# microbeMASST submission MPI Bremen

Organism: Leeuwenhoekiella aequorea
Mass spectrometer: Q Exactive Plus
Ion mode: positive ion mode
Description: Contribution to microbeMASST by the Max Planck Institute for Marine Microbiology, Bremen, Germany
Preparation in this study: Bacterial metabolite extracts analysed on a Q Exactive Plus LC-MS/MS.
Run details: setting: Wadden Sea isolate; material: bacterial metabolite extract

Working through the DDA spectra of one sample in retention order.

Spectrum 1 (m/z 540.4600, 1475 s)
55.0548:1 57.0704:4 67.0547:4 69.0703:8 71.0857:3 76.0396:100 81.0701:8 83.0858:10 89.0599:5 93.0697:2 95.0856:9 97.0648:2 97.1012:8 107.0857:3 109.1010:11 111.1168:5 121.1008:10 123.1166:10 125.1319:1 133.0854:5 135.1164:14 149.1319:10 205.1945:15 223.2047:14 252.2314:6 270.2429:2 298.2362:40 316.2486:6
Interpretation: The ion is C32H62NO5+. Likely class: Carboxylic acids and derivatives. Confidence 1.00.
Assigned peaks: m/z 67.0547 C5H7+; m/z 69.0703 C5H9+; m/z 76.0396 C2H6NO2+; m/z 81.0701 C6H9+; m/z 83.0858 C6H11+; m/z 95.0856 C7H11+; m/z 97.1012 C7H13+; m/z 109.1010 C8H13+; m/z 111.1168 C8H15+; m/z 121.1008 C9H13+; m/z 123.1166 C9H15+; m/z 135.1164 C10H15+; m/z 149.1319 C11H17+; m/z 205.1945 C15H25+; m/z 223.2047 C15H27O+; m/z 252.2314 C16H30NO+; m/z 298.2362 C17H32NO3+; m/z 316.2486 C17H34NO4+

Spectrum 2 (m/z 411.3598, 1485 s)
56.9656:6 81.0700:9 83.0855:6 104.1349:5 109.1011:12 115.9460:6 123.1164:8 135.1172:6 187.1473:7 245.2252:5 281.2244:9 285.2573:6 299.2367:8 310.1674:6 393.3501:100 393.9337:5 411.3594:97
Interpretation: The ion is C29H47O+. Likely class: Steroids and steroid derivatives. Confidence 1.00.
Assigned peaks: m/z 81.0700 C6H9+; m/z 83.0855 C6H11+; m/z 109.1011 C8H13+; m/z 123.1164 C9H15+; m/z 135.1172 C10H15+; m/z 187.1473 C14H19+; m/z 245.2252 C18H29+; m/z 285.2573 C21H33+; m/z 299.2367 C21H31O+; m/z 393.3501 C29H45+; m/z 411.3594 C29H47O+ precursor

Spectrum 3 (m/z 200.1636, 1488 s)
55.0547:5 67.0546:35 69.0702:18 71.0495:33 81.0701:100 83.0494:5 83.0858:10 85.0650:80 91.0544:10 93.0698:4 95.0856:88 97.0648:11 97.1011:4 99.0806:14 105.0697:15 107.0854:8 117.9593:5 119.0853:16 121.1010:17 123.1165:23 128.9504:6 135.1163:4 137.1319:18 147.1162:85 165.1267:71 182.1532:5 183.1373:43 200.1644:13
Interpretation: The ion is C11H22NO2+. Confidence 0.96.
Assigned peaks: m/z 55.0547 C4H7+; m/z 67.0546 C5H7+; m/z 69.0702 C5H9+; m/z 71.0495 C4H7O+; m/z 81.0701 C6H9+; m/z 83.0494 C5H7O+; m/z 83.0858 C6H11+; m/z 85.0650 C5H9O+; m/z 91.0544 C7H7+; m/z 95.0856 C7H11+; m/z 97.0648 C6H9O+; m/z 99.0806 C6H11O+; m/z 105.0697 C8H9+; m/z 107.0854 C8H11+; m/z 119.0853 C9H11+; m/z 121.1010 C9H13+; m/z 123.1165 C9H15+; m/z 135.1163 C10H15+; m/z 137.1319 C10H17+; m/z 147.1162 C11H15+; m/z 165.1267 C11H17O+; m/z 182.1532 C11H20NO+; m/z 183.1373 C11H19O2+; m/z 200.1644 C11H22NO2+ precursor

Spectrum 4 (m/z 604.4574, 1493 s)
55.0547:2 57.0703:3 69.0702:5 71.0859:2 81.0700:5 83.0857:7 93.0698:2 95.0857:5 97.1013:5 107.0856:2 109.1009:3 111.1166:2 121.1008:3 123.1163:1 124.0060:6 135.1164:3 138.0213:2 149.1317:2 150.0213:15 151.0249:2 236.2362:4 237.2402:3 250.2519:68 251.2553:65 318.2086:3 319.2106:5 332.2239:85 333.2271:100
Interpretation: C33H66NO6S+; most likely C33H65NO6S as [M+H]+. No structure assigned. Likely class: Fatty Acyls. Confidence 0.93.
Assigned peaks: m/z 69.0702 C5H9+; m/z 81.0700 C6H9+; m/z 83.0857 C6H11+; m/z 95.0857 C7H11+; m/z 97.1013 C7H13+; m/z 124.0060 C2H6NO3S+; m/z 150.0213 C4H8NO3S+; m/z 250.2519 C17H32N+; m/z 319.2106 C16H31O6+; m/z 332.2239 C17H34NO3S+; m/z 333.2271 C17H33O6+
Chance of each structure for C33H65NO6S [M+H]+: CC(C)CCCCCCCCCC=CC(O)C(CS(=O)(=O)O)NC(=O)C(O)CCCCCCCCCCCC(C)C (in silico): 0.17; CCCCCCCCCCCCC=CC(O)C(CS(=O)(=O)O)NC(=O)C(O)CCCCCCCCCCCCCC: 0.10; none of these: 0.73

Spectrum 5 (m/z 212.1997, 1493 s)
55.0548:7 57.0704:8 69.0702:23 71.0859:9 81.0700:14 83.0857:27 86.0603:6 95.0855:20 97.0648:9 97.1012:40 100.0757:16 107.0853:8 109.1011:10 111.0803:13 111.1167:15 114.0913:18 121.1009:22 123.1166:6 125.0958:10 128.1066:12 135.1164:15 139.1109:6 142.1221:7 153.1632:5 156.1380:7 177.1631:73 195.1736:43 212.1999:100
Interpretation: The ion is C13H26NO+. Confidence 1.00.
Assigned peaks: m/z 55.0548 C4H7+; m/z 57.0704 C4H9+; m/z 69.0702 C5H9+; m/z 71.0859 C5H11+; m/z 81.0700 C6H9+; m/z 83.0857 C6H11+; m/z 86.0603 C4H8NO+; m/z 95.0855 C7H11+; m/z 97.0648 C6H9O+; m/z 97.1012 C7H13+; m/z 100.0757 C5H10NO+; m/z 107.0853 C8H11+; m/z 109.1011 C8H13+; m/z 111.0803 C7H11O+; m/z 111.1167 C8H15+; m/z 114.0913 C6H12NO+; m/z 123.1166 C9H15+; m/z 125.0958 C8H13O+; m/z 128.1066 C7H14NO+; m/z 135.1164 C10H15+; m/z 139.1109 C9H15O+; m/z 142.1221 C8H16NO+; m/z 153.1632 C11H21+; m/z 156.1380 C9H18NO+; m/z 177.1631 C13H21+; m/z 195.1736 C13H23O+; m/z 212.1999 C13H26NO+ precursor

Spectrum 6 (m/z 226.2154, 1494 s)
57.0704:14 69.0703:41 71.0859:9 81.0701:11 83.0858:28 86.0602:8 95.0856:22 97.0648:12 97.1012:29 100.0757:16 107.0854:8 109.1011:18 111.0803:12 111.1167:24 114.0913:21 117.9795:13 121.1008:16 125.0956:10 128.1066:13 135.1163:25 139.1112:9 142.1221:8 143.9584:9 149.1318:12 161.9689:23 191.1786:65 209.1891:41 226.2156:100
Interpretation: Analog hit: FA 18:1 amide | [M+H]+ | delta -56.0626 | -C4H8. So [M+H]+ of C14H27NO. Suggests C4H8 fewer (shorter chain). Treat the relationship as a lead only.
Assigned peaks: m/z 57.0704 C4H9+; m/z 69.0703 C5H9+; m/z 71.0859 C5H11+; m/z 81.0701 C6H9+; m/z 83.0858 C6H11+; m/z 86.0602 C4H8NO+; m/z 95.0856 C7H11+; m/z 97.0648 C6H9O+; m/z 97.1012 C7H13+; m/z 100.0757 C5H10NO+; m/z 107.0854 C8H11+; m/z 109.1011 C8H13+; m/z 111.0803 C7H11O+; m/z 111.1167 C8H15+; m/z 114.0913 C6H12NO+; m/z 121.1008 C9H13+; m/z 125.0956 C8H13O+; m/z 128.1066 C7H14NO+; m/z 139.1112 C9H15O+; m/z 142.1221 C8H16NO+; m/z 149.1318 C11H17+; m/z 191.1786 C14H23+; m/z 209.1891 C14H25O+; m/z 226.2156 C14H28NO+ precursor

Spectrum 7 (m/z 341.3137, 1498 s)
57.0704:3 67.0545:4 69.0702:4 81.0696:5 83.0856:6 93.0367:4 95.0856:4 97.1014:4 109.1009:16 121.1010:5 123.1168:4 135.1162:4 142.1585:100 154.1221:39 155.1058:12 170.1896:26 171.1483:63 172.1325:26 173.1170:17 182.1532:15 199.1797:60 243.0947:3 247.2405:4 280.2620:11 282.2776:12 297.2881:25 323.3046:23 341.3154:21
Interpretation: C20H41N2O2+ fits the precursor and fragments; [M+H]+ of C20H40N2O2. Structure not assigned.
Assigned peaks: m/z 81.0696 C6H9+; m/z 83.0856 C6H11+; m/z 97.1014 C7H13+; m/z 109.1009 C8H13+; m/z 121.1010 C9H13+; m/z 123.1168 C9H15+; m/z 135.1162 C10H15+; m/z 142.1585 C9H20N+; m/z 154.1221 C9H16NO+; m/z 155.1058 C9H15O2+; m/z 170.1896 C11H24N+; m/z 171.1483 C9H19N2O+; m/z 172.1325 C9H18NO2+; m/z 182.1532 C11H20NO+; m/z 199.1797 C11H23N2O+; m/z 280.2620 C18H34NO+; m/z 282.2776 C18H36NO+; m/z 323.3046 C20H39N2O+; m/z 341.3154 C20H41N2O2+ precursor

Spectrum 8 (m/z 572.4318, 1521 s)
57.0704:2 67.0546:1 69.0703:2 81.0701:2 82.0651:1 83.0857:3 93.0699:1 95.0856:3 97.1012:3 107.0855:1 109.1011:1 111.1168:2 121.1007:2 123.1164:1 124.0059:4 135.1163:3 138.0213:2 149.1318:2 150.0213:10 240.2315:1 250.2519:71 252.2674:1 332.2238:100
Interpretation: The ion is C32H62NO5S+. Likely class: Fatty Acyls. Confidence 0.98.
Assigned peaks: m/z 124.0059 C2H6NO3S+; m/z 150.0213 C4H8NO3S+; m/z 250.2519 C17H32N+; m/z 332.2238 C17H34NO3S+
Chance of each structure: CCCCCC=CCCCCCCCC(=O)NC(CS(=O)(=O)O)C(O)C=CCCCCCCCCCCCC as [M+H]+: 0.28; CC(C)CCCCCCCCCC=CC(O)C(CS(=O)(=O)O)NC(=O)C(O)CCCCCCCCCCC(C)C as [M+H-H2O]+: 0.09; none of these: 0.63

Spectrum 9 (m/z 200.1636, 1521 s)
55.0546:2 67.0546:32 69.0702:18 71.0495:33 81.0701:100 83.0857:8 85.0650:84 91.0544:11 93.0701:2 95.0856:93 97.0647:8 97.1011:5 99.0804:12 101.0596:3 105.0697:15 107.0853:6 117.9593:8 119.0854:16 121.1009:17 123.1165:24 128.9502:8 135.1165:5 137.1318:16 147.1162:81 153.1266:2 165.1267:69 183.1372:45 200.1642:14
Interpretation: The ion is C11H22NO2+. Confidence 0.96.
Assigned peaks: m/z 67.0546 C5H7+; m/z 69.0702 C5H9+; m/z 71.0495 C4H7O+; m/z 81.0701 C6H9+; m/z 83.0857 C6H11+; m/z 85.0650 C5H9O+; m/z 91.0544 C7H7+; m/z 95.0856 C7H11+; m/z 97.0647 C6H9O+; m/z 97.1011 C7H13+; m/z 99.0804 C6H11O+; m/z 105.0697 C8H9+; m/z 107.0853 C8H11+; m/z 119.0854 C9H11+; m/z 121.1009 C9H13+; m/z 123.1165 C9H15+; m/z 135.1165 C10H15+; m/z 137.1318 C10H17+; m/z 147.1162 C11H15+; m/z 165.1267 C11H17O+; m/z 183.1372 C11H19O2+; m/z 200.1642 C11H22NO2+ precursor

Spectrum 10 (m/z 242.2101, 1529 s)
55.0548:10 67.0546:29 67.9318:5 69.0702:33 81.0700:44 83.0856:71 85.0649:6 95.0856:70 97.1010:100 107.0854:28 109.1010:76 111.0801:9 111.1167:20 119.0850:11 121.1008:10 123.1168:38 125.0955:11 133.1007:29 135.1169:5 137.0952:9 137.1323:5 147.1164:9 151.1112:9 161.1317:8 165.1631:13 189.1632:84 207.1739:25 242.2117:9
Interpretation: The ion is C14H28NO2+. Confidence 0.99.
Assigned peaks: m/z 55.0548 C4H7+; m/z 67.0546 C5H7+; m/z 69.0702 C5H9+; m/z 81.0700 C6H9+; m/z 83.0856 C6H11+; m/z 85.0649 C5H9O+; m/z 95.0856 C7H11+; m/z 97.1010 C7H13+; m/z 107.0854 C8H11+; m/z 109.1010 C8H13+; m/z 111.0801 C7H11O+; m/z 111.1167 C8H15+; m/z 119.0850 C9H11+; m/z 121.1008 C9H13+; m/z 123.1168 C9H15+; m/z 125.0955 C8H13O+; m/z 133.1007 C10H13+; m/z 137.1323 C10H17+; m/z 147.1164 C11H15+; m/z 161.1317 C12H17+; m/z 165.1631 C12H21+; m/z 189.1632 C14H21+; m/z 207.1739 C14H23O+; m/z 242.2117 C14H28NO2+ precursor

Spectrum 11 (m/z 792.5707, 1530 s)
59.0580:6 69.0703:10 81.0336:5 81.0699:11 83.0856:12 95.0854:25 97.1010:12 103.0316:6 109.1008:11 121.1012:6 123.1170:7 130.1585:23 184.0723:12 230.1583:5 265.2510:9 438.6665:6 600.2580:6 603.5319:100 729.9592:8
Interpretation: The ion is C42H83NO10P+. Likely class: Glycerophospholipids. Confidence 0.98.
Assigned peaks: m/z 69.0703 C5H9+; m/z 81.0336 C5H5O+; m/z 81.0699 C6H9+; m/z 83.0856 C6H11+; m/z 95.0854 C7H11+; m/z 97.1010 C7H13+; m/z 109.1008 C8H13+; m/z 121.1012 C9H13+; m/z 123.1170 C9H15+; m/z 184.0723 C5H15NO4P+; m/z 603.5319 C39H71O4+

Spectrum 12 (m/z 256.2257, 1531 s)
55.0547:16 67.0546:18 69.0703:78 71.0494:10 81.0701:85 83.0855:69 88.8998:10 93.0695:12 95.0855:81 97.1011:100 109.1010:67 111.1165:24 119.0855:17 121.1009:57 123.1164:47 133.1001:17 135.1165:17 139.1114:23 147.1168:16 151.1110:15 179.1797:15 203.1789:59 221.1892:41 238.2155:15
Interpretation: The ion is C15H30NO2+. Confidence 1.00.
Assigned peaks: m/z 55.0547 C4H7+; m/z 67.0546 C5H7+; m/z 69.0703 C5H9+; m/z 71.0494 C4H7O+; m/z 81.0701 C6H9+; m/z 83.0855 C6H11+; m/z 93.0695 C7H9+; m/z 95.0855 C7H11+; m/z 97.1011 C7H13+; m/z 109.1010 C8H13+; m/z 111.1165 C8H15+; m/z 119.0855 C9H11+; m/z 121.1009 C9H13+; m/z 123.1164 C9H15+; m/z 133.1001 C10H13+; m/z 135.1165 C10H15+; m/z 139.1114 C9H15O+; m/z 179.1797 C13H23+; m/z 203.1789 C15H23+; m/z 221.1892 C15H25O+; m/z 238.2155 C15H28NO+

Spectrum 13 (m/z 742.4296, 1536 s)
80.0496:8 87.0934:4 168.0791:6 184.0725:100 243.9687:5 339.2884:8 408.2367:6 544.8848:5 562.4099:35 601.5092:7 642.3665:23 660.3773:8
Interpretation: No confident match or formula.

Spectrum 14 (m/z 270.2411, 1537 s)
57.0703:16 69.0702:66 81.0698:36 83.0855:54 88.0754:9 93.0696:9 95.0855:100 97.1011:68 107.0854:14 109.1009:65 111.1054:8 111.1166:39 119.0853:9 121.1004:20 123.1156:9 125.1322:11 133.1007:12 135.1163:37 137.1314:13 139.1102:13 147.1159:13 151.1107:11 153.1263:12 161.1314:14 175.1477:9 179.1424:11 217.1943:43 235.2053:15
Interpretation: The ion is C16H32NO2+. Confidence 0.99.
Assigned peaks: m/z 57.0703 C4H9+; m/z 69.0702 C5H9+; m/z 81.0698 C6H9+; m/z 83.0855 C6H11+; m/z 88.0754 C4H10NO+; m/z 93.0696 C7H9+; m/z 95.0855 C7H11+; m/z 97.1011 C7H13+; m/z 107.0854 C8H11+; m/z 109.1009 C8H13+; m/z 111.1166 C8H15+; m/z 119.0853 C9H11+; m/z 121.1004 C9H13+; m/z 123.1156 C9H15+; m/z 125.1322 C9H17+; m/z 133.1007 C10H13+; m/z 135.1163 C10H15+; m/z 137.1314 C10H17+; m/z 147.1159 C11H15+; m/z 153.1263 C10H17O+; m/z 175.1477 C13H19+; m/z 217.1943 C16H25+; m/z 235.2053 C16H27O+

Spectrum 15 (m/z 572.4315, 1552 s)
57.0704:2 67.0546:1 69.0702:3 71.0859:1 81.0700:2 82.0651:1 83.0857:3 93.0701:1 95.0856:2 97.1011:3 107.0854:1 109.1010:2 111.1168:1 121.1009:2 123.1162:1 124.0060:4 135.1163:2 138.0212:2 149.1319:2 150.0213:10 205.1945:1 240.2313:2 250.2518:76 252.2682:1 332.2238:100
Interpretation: The ion is C32H62NO5S+. Confidence 0.98.
Assigned peaks: m/z 150.0213 C4H8NO3S+; m/z 250.2518 C17H32N+; m/z 332.2238 C17H34NO3S+
Chance of each structure: CCCCCC=CCCCCCCCC(=O)NC(CS(=O)(=O)O)C(O)C=CCCCCCCCCCCCC as [M+H]+: 0.28; CC(C)CCCCCCCCCC=CC(O)C(CS(=O)(=O)O)NC(=O)C(O)CCCCCCCCCCC(C)C as [M+H-H2O]+: 0.09; none of these: 0.63

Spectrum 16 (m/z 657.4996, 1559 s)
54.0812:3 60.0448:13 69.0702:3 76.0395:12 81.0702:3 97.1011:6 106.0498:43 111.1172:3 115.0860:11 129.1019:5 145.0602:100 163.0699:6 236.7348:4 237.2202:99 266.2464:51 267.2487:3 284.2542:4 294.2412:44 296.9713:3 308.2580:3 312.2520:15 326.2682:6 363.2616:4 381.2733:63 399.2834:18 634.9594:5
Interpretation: C36H69N2O8+; most likely C36H68N2O8 as [M+H]+. No structure assigned. Confidence 0.96.
Assigned peaks: m/z 60.0448 C2H6NO+; m/z 76.0395 C2H6NO2+; m/z 97.1011 C7H13+; m/z 106.0498 C3H8NO3+; m/z 115.0860 C5H11N2O+; m/z 129.1019 C6H13N2O+; m/z 145.0602 C5H9N2O3+; m/z 237.2202 C16H29O+; m/z 266.2464 C17H32NO+; m/z 294.2412 C18H32NO2+; m/z 312.2520 C18H34NO3+; m/z 326.2682 C19H36NO3+; m/z 381.2733 C21H37N2O4+; m/z 399.2834 C21H39N2O5+
Chance of each structure for C36H68N2O8 [M+H]+: CC(C)CCCCCCCCCCC(CC(=O)NCC(=O)NC(CO)C(=O)O)OC(=O)CC(O)CCCCCCCCCC(C)C (in silico): 0.19; none of these: 0.81

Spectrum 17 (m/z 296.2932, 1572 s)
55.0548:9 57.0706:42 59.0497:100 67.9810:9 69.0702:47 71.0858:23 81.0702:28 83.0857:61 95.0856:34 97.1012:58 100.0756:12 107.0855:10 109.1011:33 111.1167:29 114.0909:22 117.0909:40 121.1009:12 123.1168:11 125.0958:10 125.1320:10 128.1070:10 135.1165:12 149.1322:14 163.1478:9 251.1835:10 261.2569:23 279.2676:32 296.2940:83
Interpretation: The ion is C19H38NO+. Confidence 1.00.
Assigned peaks: m/z 55.0548 C4H7+; m/z 57.0706 C4H9+; m/z 59.0497 C3H7O+; m/z 69.0702 C5H9+; m/z 71.0858 C5H11+; m/z 81.0702 C6H9+; m/z 83.0857 C6H11+; m/z 95.0856 C7H11+; m/z 97.1012 C7H13+; m/z 100.0756 C5H10NO+; m/z 107.0855 C8H11+; m/z 109.1011 C8H13+; m/z 111.1167 C8H15+; m/z 114.0909 C6H12NO+; m/z 121.1009 C9H13+; m/z 123.1168 C9H15+; m/z 125.0958 C8H13O+; m/z 125.1320 C9H17+; m/z 128.1070 C7H14NO+; m/z 135.1165 C10H15+; m/z 149.1322 C11H17+; m/z 261.2569 C19H33+; m/z 279.2676 C19H35O+; m/z 296.2940 C19H38NO+ precursor

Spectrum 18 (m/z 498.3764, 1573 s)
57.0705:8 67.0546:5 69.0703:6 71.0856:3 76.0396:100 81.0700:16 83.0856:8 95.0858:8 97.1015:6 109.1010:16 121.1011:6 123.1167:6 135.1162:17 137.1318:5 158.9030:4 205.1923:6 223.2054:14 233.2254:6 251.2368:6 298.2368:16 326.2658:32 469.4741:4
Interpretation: C28H52NO6+; most likely C28H51NO6 as [M+H]+. No structure assigned. Likely class: Carboxylic acids and derivatives. Confidence 0.95.
Assigned peaks: m/z 57.0705 C4H9+; m/z 67.0546 C5H7+; m/z 69.0703 C5H9+; m/z 76.0396 C2H6NO2+; m/z 81.0700 C6H9+; m/z 83.0856 C6H11+; m/z 95.0858 C7H11+; m/z 97.1015 C7H13+; m/z 109.1010 C8H13+; m/z 121.1011 C9H13+; m/z 123.1167 C9H15+; m/z 135.1162 C10H15+; m/z 137.1318 C10H17+; m/z 223.2054 C15H27O+; m/z 233.2254 C17H29+; m/z 251.2368 C17H31O+; m/z 298.2368 C17H32NO3+

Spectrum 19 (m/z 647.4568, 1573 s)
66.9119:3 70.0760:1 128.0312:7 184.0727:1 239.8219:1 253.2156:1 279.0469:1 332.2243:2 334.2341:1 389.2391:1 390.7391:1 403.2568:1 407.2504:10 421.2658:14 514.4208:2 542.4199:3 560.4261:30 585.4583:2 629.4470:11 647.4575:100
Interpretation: C35H64N2NaO7+; most likely C35H64N2O7 as [M+Na]+. No structure assigned. Likely class: Carboxylic acids and derivatives. Confidence 0.99.
Assigned peaks: m/z 128.0312 C3H7NNaO3+; m/z 407.2504 C20H36N2NaO5+; m/z 421.2658 C21H38N2NaO5+; m/z 514.4208 C31H57NNaO3+; m/z 542.4199 C34H56NO4+; m/z 560.4261 C32H59NNaO5+; m/z 585.4583 C34H62N2NaO4+; m/z 629.4470 C35H62N2NaO6+; m/z 647.4575 C35H64N2NaO7+ precursor
Chance of each structure for C35H64N2O7 [M+Na]+: CCCCC=CCCCCCCCC(=O)OC(CCCCCCCC)CCCCCCC(=O)NCC(=O)NC(CO)C(=O)O: 0.18; CC(C)CCCCCCCC=CCCC(=O)OC(CCCCCCCCCC(C)C)CC(=O)NCC(=O)NC(CO)C(=O)O (in silico): 0.09; CCCCCC=CCCCCCCCC(=O)OC(CCCCCCC)CCCCCCC(=O)NCC(=O)NC(CO)C(=O)O: 0.05; none of these: 0.68

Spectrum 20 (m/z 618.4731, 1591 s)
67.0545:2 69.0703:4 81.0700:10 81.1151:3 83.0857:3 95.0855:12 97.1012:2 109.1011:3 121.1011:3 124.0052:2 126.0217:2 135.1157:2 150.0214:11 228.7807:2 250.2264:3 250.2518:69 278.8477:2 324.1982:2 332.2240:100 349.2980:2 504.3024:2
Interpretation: The ion is C34H68NO6S+. Likely class: Fatty Acyls. Confidence 0.99.
Assigned peaks: m/z 69.0703 C5H9+; m/z 81.0700 C6H9+; m/z 95.0855 C7H11+; m/z 150.0214 C4H8NO3S+; m/z 250.2518 C17H32N+; m/z 332.2240 C17H34NO3S+
